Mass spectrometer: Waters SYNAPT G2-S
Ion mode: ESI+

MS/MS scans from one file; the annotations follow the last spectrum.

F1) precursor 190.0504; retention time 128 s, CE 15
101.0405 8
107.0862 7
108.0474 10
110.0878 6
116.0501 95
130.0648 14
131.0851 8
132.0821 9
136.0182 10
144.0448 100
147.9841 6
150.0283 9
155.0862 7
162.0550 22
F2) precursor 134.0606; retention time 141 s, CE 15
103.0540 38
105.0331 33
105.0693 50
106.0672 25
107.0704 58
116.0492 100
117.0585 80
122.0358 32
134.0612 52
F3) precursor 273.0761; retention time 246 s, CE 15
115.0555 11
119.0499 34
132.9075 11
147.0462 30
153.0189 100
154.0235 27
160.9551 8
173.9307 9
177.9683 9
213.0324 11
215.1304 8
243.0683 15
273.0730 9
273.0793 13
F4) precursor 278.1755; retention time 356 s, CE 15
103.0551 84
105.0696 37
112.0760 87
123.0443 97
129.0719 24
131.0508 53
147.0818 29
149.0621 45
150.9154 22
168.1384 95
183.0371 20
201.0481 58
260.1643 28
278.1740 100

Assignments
F1 (190.0504): Composition C10H8NO3+; not identified further.
Peak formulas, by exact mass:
116.0501: C8H6N+ loss of C2H2O3
144.0448: C9H6NO+ loss of CH2O2
162.0550: C9H8NO2+ loss of CO
Chance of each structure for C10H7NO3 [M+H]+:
3-Indoleglyoxylic acid, O=C(O)C(=O)c1c[nH]c2ccccc12 (0.09)
Kynurenic acid, O=C(O)c1cc(=O)c2ccccc2[nH]1 (0.06)
8-hydroxy-2-quinolinecarboxylic acid, O=C(O)c1ccc2cccc(O)c2n1 (0.03)
none of these (0.82)
F2 (134.0606): Composition C8H8NO+; not identified further.
Peak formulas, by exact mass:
105.0331: C7H5O+ loss of CH3N
116.0492: C8H6N+ loss of H2O
134.0612: precursor
Chance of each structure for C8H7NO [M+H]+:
2H-1,2-benzoxazine, C1=Cc2ccccc2ON1 (0.13)
OC1C=CC2=NC=CC2=C1 (in silico) (0.06)
6-Hydroxyindole, Oc1ccc2cc[nH]c2c1 (0.03)
none of these (0.78)
F3 (273.0761): Composition C15H13O5+; not identified further.
Peak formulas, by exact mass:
115.0555: C9H7+ loss of C6H6O5
119.0499: C8H7O+ loss of C7H6O4
153.0189: C7H5O4+ loss of C8H8O
273.0730: precursor
F4 (278.1755): Composition C16H24NO3+; not identified further.
Peak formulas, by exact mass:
103.0551: C8H7+ loss of C8H17NO3
105.0696: C8H9+ loss of C8H15NO3
112.0760: C6H10NO+ loss of C10H14O2
123.0443: C7H7O2+ loss of C9H17NO
147.0818: C10H11O+ loss of C6H13NO2
168.1384: C10H18NO+ loss of C6H6O2
260.1643: C16H22NO2+ loss of H2O
278.1740: precursor
